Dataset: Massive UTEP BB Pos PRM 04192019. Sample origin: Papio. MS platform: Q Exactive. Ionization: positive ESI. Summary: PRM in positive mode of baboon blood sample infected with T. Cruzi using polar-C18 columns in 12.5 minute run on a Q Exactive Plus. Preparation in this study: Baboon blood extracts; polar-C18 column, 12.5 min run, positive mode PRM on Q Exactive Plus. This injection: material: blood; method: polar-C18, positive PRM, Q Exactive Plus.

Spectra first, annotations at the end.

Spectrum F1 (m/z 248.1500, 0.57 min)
85.029[48] "C4H5O2+", 86.097[294] "C5H12N+", 97.029[45] "C5H5O2+", 98.097[166] "C6H12N+", 176.066[59], 224.928[49], 230.139[999] "C11H20NO4+ (loss of H2O)", 248.149[83] "precursor"
Spectrum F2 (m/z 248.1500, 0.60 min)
55.935[54], 69.034[56] "C4H5O+", 69.071[49] "C5H9+", 72.081[54] "C4H10N+", 84.045[47] "C4H6NO+", 85.029[79] "C4H5O2+", 86.097[470] "C5H12N+", 98.097[199] "C6H12N+", 224.928[66], 230.139[999] "C11H20NO4+ (loss of H2O)", 248.149[77] "precursor"
Spectrum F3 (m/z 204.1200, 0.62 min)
55.935[58], 60.045[363] "C2H6NO+", 69.071[125] "C5H9+", 84.045[46] "C4H6NO+", 86.097[81] "C5H12N+", 87.100[52], 88.040[69] "C3H6NO2+", 90.055[126] "C3H8NO2+", 98.097[223] "C6H12N+", 102.055[50] "C4H8NO2+", 112.112[42] "C7H14N+ (loss of C2H4O4)", 128.951[105], 144.102[48] "C7H14NO2+ (loss of C2H4O2)", 146.962[45], 158.118[999] "C8H16NO2+ (loss of CH2O2)", 204.123[83] "precursor"
Spectrum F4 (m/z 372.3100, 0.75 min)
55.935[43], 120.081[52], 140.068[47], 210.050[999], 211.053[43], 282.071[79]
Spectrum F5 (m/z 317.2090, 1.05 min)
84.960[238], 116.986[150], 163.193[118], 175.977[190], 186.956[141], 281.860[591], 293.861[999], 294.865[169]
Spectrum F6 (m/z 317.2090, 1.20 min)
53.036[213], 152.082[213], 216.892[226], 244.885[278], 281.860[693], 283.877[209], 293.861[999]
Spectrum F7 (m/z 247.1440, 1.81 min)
60.082[556] "C3H10N+", 67.055[60], 69.070[60], 79.055[62], 93.070[82], 95.086[59], 107.086[49], 118.065[240] "C8H8N+", 121.101[63], 124.087[135], 144.081[150] "C10H10N+", 146.060[752] "C9H8NO+", 170.060[75] "C11H8NO+ (loss of C3H11NO)", 188.071[999] "C11H10NO2+ (loss of C3H9N)", 224.927[67], 247.144[76] "precursor"
Spectrum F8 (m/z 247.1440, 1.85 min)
60.082[658] "C3H10N+", 79.055[58], 81.071[63], 93.070[59], 107.086[68], 118.065[253] "C8H8N+", 124.087[112], 135.117[64], 144.081[150] "C10H10N+", 146.060[759] "C9H8NO+", 188.071[999] "C11H10NO2+ (loss of C3H9N)", 224.927[80], 247.143[86] "precursor"
Spectrum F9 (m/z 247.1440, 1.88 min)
60.082[691] "C3H10N+", 79.055[69], 81.071[91], 93.070[85], 95.086[92], 118.065[291] "C8H8N+", 121.102[86], 124.087[93], 144.081[179] "C10H10N+", 146.060[727] "C9H8NO+", 170.060[63] "C11H8NO+ (loss of C3H11NO)", 188.071[999] "C11H10NO2+ (loss of C3H9N)", 224.928[73], 247.144[82] "precursor"
Spectrum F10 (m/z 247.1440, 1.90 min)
60.082[576] "C3H10N+", 93.070[73], 95.086[68], 107.086[77], 118.065[281] "C8H8N+", 121.101[63], 124.087[115], 135.117[66], 144.081[150] "C10H10N+", 146.060[826] "C9H8NO+", 170.060[69] "C11H8NO+ (loss of C3H11NO)", 188.071[999] "C11H10NO2+ (loss of C3H9N)", 196.904[50], 224.899[63], 224.927[55], 247.143[78] "precursor"
Spectrum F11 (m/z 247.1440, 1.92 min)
60.082[573] "C3H10N+ protonated trimethylamine", 79.055[51], 81.070[70], 93.070[57], 95.086[59], 107.086[64], 118.065[281] "C8H8N+ from *c1c[nH]c2ccccc12", 124.087[88], 144.081[201] "C10H10N+", 146.060[759] "C9H8NO+", 170.060[55] "C11H8NO+ (loss of C3H11NO)", 188.071[999] "C11H10NO2+ (loss of C3H9N)", 224.899[58], 224.927[77], 247.143[54] "precursor"
Spectrum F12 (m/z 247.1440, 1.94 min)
60.082[676] "C3H10N+ protonated trimethylamine", 67.055[63], 79.055[56], 81.071[47], 93.070[58], 107.086[54], 118.065[267] "C8H8N+ from *c1c[nH]c2ccccc12", 121.101[71], 124.087[88], 144.081[212] "C10H10N+", 146.060[835] "C9H8NO+", 170.060[72] "C11H8NO+ (loss of C3H11NO)", 188.071[999] "C11H10NO2+ (loss of C3H9N)", 224.899[52], 224.927[66], 247.143[83] "precursor"
Spectrum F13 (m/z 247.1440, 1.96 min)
60.082[673] "C3H10N+ protonated trimethylamine", 79.055[52], 85.029[47], 118.065[282] "C8H8N+ from *c1c[nH]c2ccccc12", 121.101[60], 124.087[56], 144.081[176] "C10H10N+", 146.060[783] "C9H8NO+", 170.060[64] "C11H8NO+ (loss of C3H11NO)", 188.071[999] "C11H10NO2+ (loss of C3H9N)", 224.898[56], 247.143[82] "precursor"
Spectrum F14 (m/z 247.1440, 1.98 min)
60.082[605] "C3H10N+ protonated trimethylamine", 81.070[45], 118.065[263] "C8H8N+ from *c1c[nH]c2ccccc12", 121.101[43], 124.087[44], 144.081[128] "C10H10N+", 146.060[765] "C9H8NO+", 170.060[64] "C11H8NO+ (loss of C3H11NO)", 188.071[999] "C11H10NO2+ (loss of C3H9N)", 224.927[63], 247.143[71] "precursor"
Spectrum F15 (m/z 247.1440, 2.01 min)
60.082[652] "C3H10N+ protonated trimethylamine", 85.029[44], 118.065[257] "C8H8N+ from *c1c[nH]c2ccccc12", 124.087[66], 144.081[159] "C10H10N+", 146.060[797] "C9H8NO+", 170.060[58] "C11H8NO+ (loss of C3H11NO)", 188.071[999] "C11H10NO2+ (loss of C3H9N)", 224.927[40], 247.144[98] "precursor"
Spectrum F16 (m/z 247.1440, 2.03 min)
60.082[594] "C3H10N+ protonated trimethylamine", 85.029[54], 93.070[41], 118.065[246] "C8H8N+ from *c1c[nH]c2ccccc12", 124.087[54], 144.081[201] "C10H10N+", 146.060[830] "C9H8NO+", 170.060[51] "C11H8NO+ (loss of C3H11NO)", 188.071[999] "C11H10NO2+ (loss of C3H9N)", 247.144[100] "precursor"
Spectrum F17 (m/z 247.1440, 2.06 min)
60.082[664] "C3H10N+ protonated trimethylamine", 81.070[43], 84.960[41], 85.029[51], 118.065[256] "C8H8N+ from *c1c[nH]c2ccccc12", 124.087[47], 143.073[44], 144.081[148] "C10H10N+", 146.060[809] "C9H8NO+", 170.060[65] "C11H8NO+ (loss of C3H11NO)", 188.071[999] "C11H10NO2+ (loss of C3H9N)", 224.927[44], 247.143[78] "precursor"
Spectrum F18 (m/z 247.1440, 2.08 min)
60.082[642] "C3H10N+", 85.029[94], 86.032[57], 93.070[54], 95.086[64], 118.065[262] "C8H8N+", 124.087[115], 135.117[63], 144.081[176] "C10H10N+", 146.060[857] "C9H8NO+", 170.060[71] "C11H8NO+ (loss of C3H11NO)", 188.071[999] "C11H10NO2+ (loss of C3H9N)", 224.927[64], 247.144[94] "precursor"

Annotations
F1 (248.1500): Likely formula C11H21NO5 ([M+H]+, ion C11H22NO5+).
Structure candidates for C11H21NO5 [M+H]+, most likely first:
  0.12 OCC1OC(O)(CN2CCCCC2)C(O)C1O
  0.05 2-(hydroxymethyl)-6-piperidin-1-yloxane-3,4,5-triol, OCC1OC(N2CCCCC2)C(O)C(O)C1O
  0.83 something else
F2 (248.1500): Likely formula C11H21NO5 ([M+H]+, ion C11H22NO5+).
Structure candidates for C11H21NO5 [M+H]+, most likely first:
  0.12 OCC1OC(O)(CN2CCCCC2)C(O)C1O
  0.05 2-(hydroxymethyl)-6-piperidin-1-yloxane-3,4,5-triol, OCC1OC(N2CCCCC2)C(O)C(O)C1O
  0.83 something else
F3 (204.1200): Ion formula C9H18NO4+; adduct and structure open. Likely class: Carboxylic acids and derivatives.
F4 (372.3100): Not annotated.
F5 (317.2090): Unassigned.
F6 (317.2090): No confident match or formula.
F7 (247.1440): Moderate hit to Hypaphorine, C[N+](C)(C)C(Cc1c[nH]c2ccccc12)C(=O)[O-]; C14H18N2O2 as [M+H]+. The formula is firmer than the structure. Belongs to Organic acids and derivatives / Carboxylic acids and derivatives.
F8 (247.1440): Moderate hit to Hypaphorine, C[N+](C)(C)C(Cc1c[nH]c2ccccc12)C(=O)[O-]; C14H18N2O2 as [M+H]+. The formula is firmer than the structure.
F9 (247.1440): Tentative: Hypaphorine (C14H18N2O2, [M+H]+), C[N+](C)(C)C(Cc1c[nH]c2ccccc12)C(=O)[O-], or a close isomer.
F10 (247.1440): [M+H]+ of C14H18N2O2. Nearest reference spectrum Hypaphorine, C[N+](C)(C)C(Cc1c[nH]c2ccccc12)C(=O)[O-]; the fit is partial, so an isomer is as likely. Compound class: Organic acids and derivatives / Carboxylic acids and derivatives.
F11 (247.1440): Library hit: Hypaphorine; C14H18N2O2; [M+H]+; C[N+](C)(C)C(Cc1c[nH]c2ccccc12)C(=O)[O-]. A positional isomer or stereoisomer could give the same spectrum.
F12 (247.1440): Hypaphorine, C14H18N2O2, [M+H]+, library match (level 2). SMILES C[N+](C)(C)C(Cc1c[nH]c2ccccc12)C(=O)[O-]
F13 (247.1440): Hypaphorine, C14H18N2O2, [M+H]+, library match (level 2). SMILES C[N+](C)(C)C(Cc1c[nH]c2ccccc12)C(=O)[O-] Isomers are not excluded.
F14 (247.1440): Neutral formula C14H18N2O2 ([M+H]+); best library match Hypaphorine, SMILES C(=O)([O-])C(Cc1c[nH]c2ccccc12)[N+](C)(C)C.
F15 (247.1440): Putatively Hypaphorine (C14H18N2O2, [M+H]+): c1cccc2[nH]cc(CC(C(=O)[O-])[N+](C)(C)C)c12
F16 (247.1440): Hypaphorine, C14H18N2O2, [M+H]+, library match (level 2). SMILES C[N+](C)(C)C(Cc1c[nH]c2ccccc12)C(=O)[O-] A positional isomer or stereoisomer could give the same spectrum. Belongs to Carboxylic acids and derivatives.
F17 (247.1440): Putatively Hypaphorine (C14H18N2O2, [M+H]+): C[N+](C)(C)C(Cc1c[nH]c2ccccc12)C(=O)[O-]
F18 (247.1440): Level 3: C14H18N2O2 | [M+H]+ | Hypaphorine or isomer | C[N+](C)(C)C(Cc1c[nH]c2ccccc12)C(=O)[O-]. (Carboxylic acids and derivatives)
